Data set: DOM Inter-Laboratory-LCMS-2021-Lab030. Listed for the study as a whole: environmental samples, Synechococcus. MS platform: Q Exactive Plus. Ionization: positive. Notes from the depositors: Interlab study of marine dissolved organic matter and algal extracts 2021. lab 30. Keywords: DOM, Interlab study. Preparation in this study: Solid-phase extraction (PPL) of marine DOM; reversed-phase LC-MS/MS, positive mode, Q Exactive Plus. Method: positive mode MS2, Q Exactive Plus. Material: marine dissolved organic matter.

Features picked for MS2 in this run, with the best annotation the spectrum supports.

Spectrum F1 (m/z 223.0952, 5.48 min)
strong (>30%): 121.0641 [C8H9O+] 135.0797 [C9H11O+ loss of C3H4O3] 163.0744 [C10H11O2+ loss of C2H4O2] 223.0946 [C12H15O4+ (precursor)]
medium (5-30%): 93.0694 [C7H9+] 105.0694 [C8H9+] 106.0726 107.0850 [C8H11+] 109.0641 [C7H9O+] 111.0435 [C6H7O2+] 117.0692 [C9H9+] 119.0849 [C9H11+] 121.1004 [C9H13+] 123.0796 [C8H11O+] 131.0847 [C10H11+ loss of C2H4O4] 139.0746 [C8H11O2+ loss of C4H4O2] 145.0641 [C10H9O+ loss of C2H6O3] 145.1004 [C11H13+ loss of CH2O4] 148.0748 149.0593 [C9H9O2+ loss of C3H6O2] 149.0783 149.0953 [C10H13O+ loss of C2H2O3] 159.0798 [C11H11O+ loss of CH2O2 + H2O] 159.1159 163.1107 165.0899 [C10H13O2+ loss of C2H2O2] 177.0901 [C11H13O2+ loss of CH2O2] 177.1264 181.0852 [C10H13O3+ loss of C2H2O] 187.1107 191.0691 [C11H11O3+ loss of CH4O] 191.1031 195.1002 [C11H15O3+ loss of CO] 205.0844 [C12H13O3+ loss of H2O] 205.1211
weak (<5%): 135.1156 [C10H15+ loss of C2O4]
-> The ion is C12H15O4+.

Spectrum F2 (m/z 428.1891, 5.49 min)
strong (>30%): 287.1262 [C17H19O4+] 301.1056 [C17H17O5+] 315.1212 [C18H19O5+] 333.1314 [C18H21O6+ loss of C2H9NO3] 347.1469 [C19H23O6+ loss of CH7NO3] 361.1258 [C19H21O7+ loss of CH9NO2] 365.1573 [C19H25O7+ loss of CH5NO2] 375.1413 [C20H23O7+ loss of 2 H2O + NH3] 379.1364 [C19H23O8+ loss of CH7NO] 393.1522 [C20H25O8+ loss of H2O + NH3] 411.1613
medium (5-30%): 125.0583 [C7H9O2+] 217.0848 [C13H13O3+] 227.1055 [C15H15O2+] 229.1212 [C15H17O2+] 245.1157 [C15H17O3+] 255.1003 259.1308 [C16H19O3+] 269.1151 [C17H17O3+] 273.1113 283.0954 [C17H15O4+] 291.1215 [C16H19O5+] 301.1414 [C18H21O4+] 305.1372 [C17H21O5+] 315.1573 [C19H23O4+] 319.1160 [C17H19O6+] 329.1363 [C19H21O5+ loss of CH9NO4] 333.0939 337.1252 343.1150 [C19H19O6+ loss of CH11NO3] 351.1424 [C18H23O7+ loss of C2H7NO2] 361.1642 365.1187 375.1797 393.1906 428.1944
-> Ion C20H30NO9+, likely [M+NH4]+ of C20H26O9; structure open.

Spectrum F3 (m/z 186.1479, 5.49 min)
strong (>30%): 71.0488 [C4H7O+] 95.0850 [C7H11+ loss of C3H9NO2] 109.1006 [C8H13+ loss of C2H7NO2] 119.0848 [C9H11+ loss of CH9NO2] 137.0954 [C9H13O+ loss of CH7NO] 186.1479 [C10H20NO2+ (precursor)]
medium (5-30%): 60.0555 67.0540 [C5H7+] 69.0332 [C4H5O+] 69.0696 [C5H9+] 81.0695 [C6H9+] 91.0537 [C7H7+ loss of C3H13NO2] 93.0694 [C7H9+ loss of C3H11NO2] 109.0642 [C7H9O+ loss of C3H11NO] 134.0956 [C9H12N+ loss of CH8O2] 136.1116 [C9H14N+ loss of CH6O2] 154.1218 [C9H16NO+ loss of CH4O]
weak (<5%): 55.0542 [C4H7+] 56.0495 57.0698 [C4H9+] 70.0648 [C4H8N+] 72.0494 72.0540 79.0538 [C6H7+] 85.0642 95.0486 [C6H7O+ loss of C4H13NO] 100.0752 [C5H10NO+ loss of C5H10O] 111.0797 112.0750 [C6H10NO+ loss of C4H10O] 112.1112 [C7H14N+ loss of C3H6O2] 124.1109 [C8H14N+ loss of C2H6O2] 126.0542 127.0747 [C7H11O2+ loss of C3H9N] 144.1373 [C8H18NO+ loss of C2H2O] 159.0798 159.1160
-> The ion is C10H20NO2+.

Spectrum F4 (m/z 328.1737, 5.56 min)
strong (>30%): 233.1160 [C14H17O3+ loss of C2H9NO3] 261.1107 [C15H17O4+ loss of CH9NO2] 275.1264 [C16H19O4+ loss of 2 H2O + NH3] 279.1212 [C15H19O5+ loss of CH7NO] 293.1367 [C16H21O5+ loss of H2O + NH3] 311.1471 [C16H23O6+ loss of NH3]
medium (5-30%): 72.9313 83.0487 [C5H7O+] 105.0694 [C8H9+] 123.0799 [C8H11O+] 151.0746 [C9H11O2+] 163.0744 [C10H11O2+] 165.0902 [C10H13O2+] 173.0952 [C12H13O+] 187.1107 [C13H15O+] 191.0692 191.1058 [C12H15O2+] 193.0852 [C11H13O3+] 201.0901 [C13H13O2+] 205.0846 205.1212 [C13H17O2+] 215.1057 [C14H15O2+] 219.1005 [C13H15O3+] 219.1362 [C14H19O2+] 236.0904 243.1007 [C15H15O3+ loss of CH11NO3] 247.1320 [C15H19O3+ loss of CH7NO3] 250.1119 251.1266 [C14H19O4+ loss of C2H7NO2] 265.1056 [C14H17O5+ loss of C2H9NO] 265.1420 [C15H21O4+ loss of CH5NO2] 268.1179 293.1015 296.1131 296.1476 [C15H22NO5+ loss of CH4O] 311.1106
-> Ion C16H26NO6+, likely [M+NH4]+ of C16H22O6; structure open.

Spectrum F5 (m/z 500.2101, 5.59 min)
strong (>30%): 201.1111 [C10H17O4+] 285.1100 327.1206 341.1353 345.1304 373.1267 [C20H21O7+] 387.1410 [C21H23O7+] 391.1358 [C20H23O8+] 405.1545 415.1358 [C22H23O8+ loss of CH11NO3] 433.1487 437.1775 [C22H29O9+ loss of CH5NO2] 447.1611 465.1734 [C23H29O10+ loss of H2O + NH3] 483.1853
medium (5-30%): 109.0642 [C7H9O+] 151.0738 [C9H11O2+] 159.0791 [C11H11O+] 163.0739 [C10H11O2+] 167.0694 [C9H11O3+] 193.0847 [C11H13O3+] 217.0844 [C13H13O3+] 257.1158 [C16H17O3+] 299.0899 299.1261 327.1581 [C20H23O4+] 331.1140 355.1150 [C20H19O6+] 359.1099 359.1472 [C20H23O6+] 369.1307 [C21H21O6+] 373.1656 401.1576 [C22H25O7+ loss of CH9NO4] 405.1105 419.1282 451.1662
-> Ion C23H34NO11+, likely [M+NH4]+ of C23H30O11; structure open.

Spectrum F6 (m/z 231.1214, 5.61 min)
strong (>30%): 139.0746 [C8H11O2+ loss of C3H8O3] 167.0693 [C9H11O3+ loss of C2H8O2]
medium (5-30%): 125.0590 [C7H9O2+]
weak (<5%): 97.0643 157.0851 199.0953 [C10H15O4+ loss of CH4O]
-> Ion C11H19O5+, likely [M+H]+ of C11H18O5; structure open.

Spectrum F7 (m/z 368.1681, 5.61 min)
strong (>30%): 273.1107 [C16H17O4+ loss of C2H9NO3] 305.1367 [C17H21O5+ loss of CH5NO2] 308.1841 315.1568 318.1336 319.1163 [C17H19O6+ loss of CH7NO] 333.1309 [C18H21O6+ loss of H2O + NH3] 333.1682 336.1429 [C17H22NO6+ loss of CH4O] 351.1416 [C18H23O7+ loss of NH3] 351.1787 368.1678 [C18H26NO7+ (precursor)]
medium (5-30%): 72.0162 72.0207 95.0850 [C7H11+] 102.0545 181.0846 [C10H13O3+] 187.1108 [C13H15O+] 203.1062 [C13H15O2+] 231.0991 245.1158 [C15H17O3+] 259.1301 262.1432 [C15H20NO3+] 276.1229 287.1265 [C17H19O4+ loss of CH7NO3] 287.1620 290.1028 290.1384 291.1212 [C16H19O5+ loss of C2H7NO2] 294.1314 [C15H20NO5+ loss of C3H6O2] 301.1057 [C17H17O5+ loss of CH9NO2] 304.1175 305.1730 308.1495 315.1210 [C18H19O5+ loss of 2 H2O + NH3] 350.1603
-> The ion is C18H26NO7+.

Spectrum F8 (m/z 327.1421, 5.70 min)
strong (>30%): 129.0539 [C6H9O3+] 161.0950 [C11H13O+] 171.0794 [C12H11O+] 175.0743 [C11H11O2+] 189.0900 [C12H13O2+] 199.0744 [C13H11O2+] 207.1002 [C12H15O3+] 217.0848 [C13H13O3+] 231.1001 [C14H15O3+ loss of C2H8O4] 235.0950 [C13H15O4+ loss of C3H8O3] 245.0793 [C14H13O4+ loss of C2H10O3] 249.1103 [C14H17O4+ loss of C2H6O3] 263.0899 [C14H15O5+ loss of C2H8O2] 267.1203 [C14H19O5+ loss of C2H4O2] 277.1054 [C15H17O5+ loss of CH6O2] 295.1152 [C15H19O6+ loss of CH4O]
medium (5-30%): 69.0331 [C4H5O+] 119.0849 [C9H11+] 145.0640 [C10H9O+] 147.0796 [C10H11O+] 155.0696 [C8H11O3+] 163.0743 [C10H11O2+] 165.0906 [C10H13O2+] 173.0950 [C12H13O+] 177.0897 [C11H13O2+] 193.0851 [C11H13O3+] 203.0691 203.1048 [C13H15O2+] 205.0849 [C12H13O3+] 221.0791 [C12H13O4+] 221.1147 225.1085 233.0796 [C13H13O4+ loss of C3H10O3] 237.1109 [C13H17O4+ loss of C3H6O3] 253.1042 309.1293
-> The ion is C16H23O7+.

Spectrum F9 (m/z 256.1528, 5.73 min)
strong (>30%): 125.0954 [C8H13O+] 137.0954 [C9H13O+] 221.1158 [C13H17O3+ loss of H2O + NH3] 239.1263 [C13H19O4+ loss of NH3]
medium (5-30%): 85.0279 [C4H5O2+] 95.0850 [C7H11+] 97.0643 [C6H9O+] 107.0849 [C8H11+] 109.0644 [C7H9O+] 111.0434 [C6H7O2+] 113.0953 [C7H13O+] 121.0641 [C8H9O+] 139.0747 [C8H11O2+] 153.0902 [C9H13O2+] 154.1218 [C9H16NO+] 155.1058 [C9H15O2+] 161.0950 [C11H13O+ loss of C2H9NO3] 163.0744 [C10H11O2+ loss of C3H11NO2] 179.1056 [C11H15O2+ loss of C2H7NO2] 181.0847 [C10H13O3+ loss of C3H9NO] 193.1209 [C12H17O2+ loss of CH5NO2] 197.1160 [C11H17O3+ loss of C2H5NO] 203.1055 [C13H15O2+ loss of 2 H2O + NH3] 224.0896
weak (<5%): 72.9482 83.0487 93.0693 109.1005 [C8H13+] 111.0797 [C7H11O+] 119.0849 133.1007 151.1110 175.1109 177.0332 196.0969 224.1277
-> The ion is C13H22NO4+.

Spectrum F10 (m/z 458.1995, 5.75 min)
strong (>30%): 59.0491 [C3H7O+] 89.0591 [C4H9O2+] 117.0900 [C6H13O2+] 243.1000 [C15H15O3+] 275.1260 [C16H19O4+] 285.1111 303.1215 313.1050 [C18H17O5+] 317.1364 [C18H21O5+] 321.1316 [C17H21O6+] 331.1154 [C18H19O6+] 335.1470 [C18H23O6+] 345.1314 [C19H21O6+] 349.1260 [C18H21O7+] 363.1413 [C19H23O7+ loss of C2H9NO3] 373.1254 [C20H21O7+ loss of CH11NO3] 377.1596 381.1555 391.1356 [C20H23O8+ loss of CH9NO2] 395.1696 405.1474 409.1484 423.1610 441.1767
medium (5-30%): 153.0539 [C8H9O3+] 257.1151 271.0942 289.1056 299.1264 [C18H19O4+] 317.1007 327.1196 331.1523 [C19H23O5+] 335.1104 359.1102 [C19H19O7+ loss of C2H13NO3] 363.1049 [C18H19O8+ loss of C3H13NO2] 405.1923
-> Ion C21H32NO10+, likely [M+NH4]+ of C21H28O10; structure open.

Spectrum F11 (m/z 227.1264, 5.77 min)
strong (>30%): 107.0848 [C8H11+] 113.0590 [C6H9O2+] 121.1004 [C9H13+] 123.0797 [C8H11O+] 135.0796 [C9H11O+ loss of C3H8O3] 149.0953 [C10H13O+ loss of C2H6O3] 153.0900 [C9H13O2+ loss of C3H6O2] 167.0695 [C9H11O3+ loss of C3H8O] 167.1057 [C10H15O2+ loss of C2H4O2] 169.0850 [C9H13O3+ loss of C3H6O] 177.0899 [C11H13O2+ loss of CH6O2] 195.1009 [C11H15O3+ loss of CH4O] 212.9773
medium (5-30%): 79.0538 [C6H7+] 81.0694 [C6H9+] 85.0279 [C4H5O2+] 93.0692 [C7H9+] 95.0485 [C6H7O+] 95.0849 [C7H11+] 109.0641 [C7H9O+] 109.1006 [C8H13+] 111.0434 [C6H7O2+] 111.0797 [C7H11O+] 121.0641 [C8H9O+] 131.0848 [C10H11+ loss of C2H8O4] 139.0746 139.1109 149.0590 151.1107 [C10H15O+ loss of C2H4O3] 163.0745 163.1107 [C11H15O+ loss of CH2O2 + H2O] 181.1211 191.1055 [C12H15O2+ loss of 2 H2O] 195.0641 209.1157 [C12H17O3+ loss of H2O] 227.1255 [C12H19O4+ (precursor)]
-> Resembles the [M+H]+ spectrum of Methyl jasmonate (CCC=CCC1C(=O)CCC1CC(=O)OC, m/z 225.1485); the precursor differs by +O -CH2. So [M+H]+ of C12H18O4. Treat the relationship as a lead only.

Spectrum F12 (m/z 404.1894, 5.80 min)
strong (>30%): 97.0644 [C6H9O+] 109.0645 [C7H9O+] 115.0750 [C6H11O2+] 193.0851 [C11H13O3+] 207.1001 [C12H15O3+] 217.0844 [C13H13O3+] 231.1005 249.1110 259.0943 [C15H15O4+] 263.0891 277.1053 [C15H17O5+] 291.1214 [C16H19O5+] 295.1166 [C15H19O6+] 305.1001 [C16H17O6+ loss of C2H13NO3] 309.0953 [C15H17O7+ loss of C3H13NO2] 309.1316 [C16H21O6+ loss of C2H9NO3] 319.1154 [C17H19O6+ loss of CH11NO3] 323.1102 [C16H19O7+ loss of C2H11NO2] 327.1418 [C16H23O7+ loss of C2H7NO2] 337.1260 [C17H21O7+ loss of CH9NO2] 341.1551 355.0984 355.1369 [C17H23O8+ loss of CH7NO] 369.1530 [C18H25O8+ loss of H2O + NH3] 372.1423
medium (5-30%): 83.0487 [C5H7O+] 125.0590 [C7H9O2+] 151.0742 [C9H11O2+] 165.0899 [C10H13O2+] 169.0849 [C9H13O3+] 177.0898 [C11H13O2+] 203.1055 [C13H15O2+] 253.1055 [C13H17O5+] 323.1482 351.1422 [C18H23O7+ loss of 2 H2O + NH3] 386.1594
-> Ion C18H30NO9+, likely [M+NH4]+ of C18H26O9; structure open.

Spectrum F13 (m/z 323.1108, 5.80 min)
strong (>30%): 217.0483 [C12H9O4+] 259.0586 [C14H11O5+ loss of C2H8O2] 277.0693 [C14H13O6+ loss of C2H6O] 291.0846 [C15H15O6+ loss of CH4O]
medium (5-30%): 59.0490 [C3H7O+] 131.0697 [C6H11O3+] 149.0589 [C9H9O2+] 175.0382 [C10H7O3+] 189.0535 [C11H9O3+] 189.0902 [C12H13O2+] 203.0690 [C12H11O3+] 203.1055 [C13H15O2+] 217.1205 [C14H17O2+] 231.0632 [C13H11O4+ loss of C3H8O3] 231.0991 235.0586 [C12H11O5+ loss of C4H8O2] 235.1314 [C14H19O3+ loss of C2O4] 245.1158 [C15H17O3+ loss of CH2O4] 249.0738 [C13H13O5+ loss of C3H6O2] 259.1306 263.1266 273.1106 305.1366 305.1729 309.0956 [C15H17O7+ loss of CH2] 323.1097 [C16H19O7+ (precursor)]
weak (<5%): 73.0643 [C4H9O+] 175.0741 [C11H11O2+] 175.1103 [C12H15O+] 185.0950 [C13H13O+] 199.1105 [C14H15O+] 205.0485 [C11H9O4+] 217.0804 263.0871 277.1401 291.1215
-> The ion is C16H19O7+.

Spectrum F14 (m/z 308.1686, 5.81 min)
strong (>30%): 69.0332 [C4H5O+] 87.0436 [C4H7O2+] 101.0592 [C5H9O2+] 119.0696 [C5H11O3+] 155.0694 [C8H11O3+]
medium (5-30%): 59.0491 [C3H7O+] 115.0383 [C5H7O3+] 159.0643 [C7H11O4+] 173.0800 [C8H13O4+] 187.0957 [C9H15O4+] 205.1057 [C9H17O5+] 248.1264 276.1229 290.1402
weak (<5%): 105.0541 216.1028 227.0827 230.1190 234.1125 245.0917 248.0925 258.1122 259.1161 262.1458 276.0864 290.1039 290.1761
-> Ion C13H26NO7+, likely [M+NH4]+ of C13H22O7; structure open. Class: Carboxylic acids and derivatives.
Candidates for C13H22O7 [M+NH4]+, with the chance of each: 0.46 COC(=O)CC(C)OC(=O)CC(C)OC(=O)CC(C)O | 0.54 something else

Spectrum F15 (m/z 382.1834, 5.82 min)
strong (>30%): 287.1262 [C17H19O4+ loss of C2H9NO3] 301.1415 [C18H21O4+ loss of CH7NO3] 305.1367 [C17H21O5+ loss of C2H7NO2] 319.1520 [C18H23O5+ loss of CH5NO2] 329.1359 [C19H21O5+ loss of 2 H2O + NH3] 333.1313 [C18H21O6+ loss of CH7NO] 347.1464 [C19H23O6+ loss of H2O + NH3] 365.1574 [C19H25O7+ loss of NH3] 382.1859 [C19H28NO7+ (precursor)]
medium (5-30%): 109.0643 [C7H9O+] 171.1153 [C13H15+] 199.1103 [C14H15O+] 203.1056 [C13H15O2+] 213.1260 [C15H17O+] 217.1214 [C14H17O2+] 227.1058 231.1001 [C14H15O3+] 241.1208 [C16H17O2+] 245.1170 255.1354 259.1317 [C16H19O3+] 269.1153 [C17H17O3+] 273.1463 [C17H21O3+] 275.1624 [C17H23O3+] 290.1030 301.1773 304.1540 315.1209 [C18H19O5+ loss of CH9NO2] 322.1275 [C16H20NO6+ loss of C3H8O] 329.1725 347.1839 350.1209 350.1608 364.1819 365.1184 365.1939
-> The ion is C19H28NO7+.

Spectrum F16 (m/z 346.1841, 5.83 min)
strong (>30%): 149.0589 [C9H9O2+] 167.0694 [C9H11O3+] 181.0848 [C10H13O3+] 247.0952 [C14H15O4+ loss of C2H13NO3] 279.1210 [C15H19O5+ loss of CH9NO2]
medium (5-30%): 97.0642 [C6H9O+] 107.0487 [C7H7O+] 111.0432 [C6H7O2+] 121.0640 [C8H9O+] 123.0797 [C8H11O+] 139.0749 [C8H11O2+] 153.0535 [C8H9O3+] 163.0743 [C10H11O2+] 191.1054 201.0903 [C13H13O2+] 205.0847 209.0794 214.1425 [C11H20NO3+] 219.1004 [C13H15O3+] 233.1159 [C14H17O3+] 237.0742 237.1112 [C13H17O4+] 251.0894 [C13H15O5+ loss of C3H13NO2] 251.1264 [C14H19O4+ loss of C2H9NO3] 255.1219 [C13H19O5+ loss of C3H9NO2] 261.1107 [C15H17O4+ loss of CH11NO3] 265.1055 [C14H17O5+ loss of C2H11NO2] 269.0991 283.1523 [C15H23O5+ loss of CH5NO2] 286.1422 293.1374 [C16H21O5+ loss of 2 H2O + NH3] 297.0952 297.1313 [C15H21O6+ loss of CH7NO] 311.1472 [C16H23O6+ loss of H2O + NH3] 314.1364 329.1570 [C16H25O7+ loss of NH3]
-> Ion C16H28NO7+, likely [M+NH4]+ of C16H24O7; structure open.

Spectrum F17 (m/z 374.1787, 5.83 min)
strong (>30%): 90.0546 201.0902 [C13H13O2+] 219.1002 233.1161 [C14H17O3+] 247.0952 [C14H15O4+] 261.1102 [C15H17O4+] 265.1059 [C14H17O5+] 279.1214 [C15H19O5+ loss of C2H9NO3] 289.1057 [C16H17O5+ loss of CH11NO3] 293.1360 [C16H21O5+ loss of CH7NO3] 297.1316 [C15H21O6+ loss of C2H7NO2] 307.1155 [C16H19O6+ loss of CH9NO2] 311.1475 [C16H23O6+ loss of CH5NO2] 321.1315 [C17H21O6+ loss of 2 H2O + NH3] 325.1264 [C16H21O7+ loss of CH7NO] 339.1415 [C17H23O7+ loss of H2O + NH3] 342.2106 357.1525 [C17H25O8+ loss of NH3]
medium (5-30%): 107.0848 [C8H11+] 121.1004 [C9H13+] 169.0856 [C9H13O3+] 173.0951 [C12H13O+] 177.0901 [C11H13O2+] 187.0737 [C12H11O2+] 191.1055 [C12H15O2+] 205.0847 [C12H13O3+] 205.1210 [C13H17O2+] 229.0864 231.0996 [C14H15O3+] 251.1280 275.0902 [C15H15O5+ loss of C2H13NO3] 293.0993 306.2051 311.1104 [C15H19O7+ loss of C2H9NO] 321.1672 339.1782
-> The ion is C17H28NO8+.

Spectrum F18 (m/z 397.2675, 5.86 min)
strong (>30%): 279.2416 [C17H31N2O+] 397.2675 [C21H37N2O5+ (precursor)]
medium (5-30%): 297.2520 [C17H33N2O2+] 379.2568 [C21H35N2O4+ loss of H2O]
weak (<5%): 93.0694 98.0960 [C6H12N+] 107.0848 152.1423 173.0954 175.0743 182.1528 [C11H20NO+] 213.0899 231.0992 244.2046 [C17H26N+] 245.1164 259.0954 259.1315 261.2317 [C17H29N2+] 262.2148 [C17H28NO+] 273.1112 287.0902 301.1424 305.1001 305.1372 319.1177 319.1532 337.1272 347.1481 361.2464 362.1649 365.1187 379.1764
-> Best ion formula, uncertain: C21H37N2O5+.
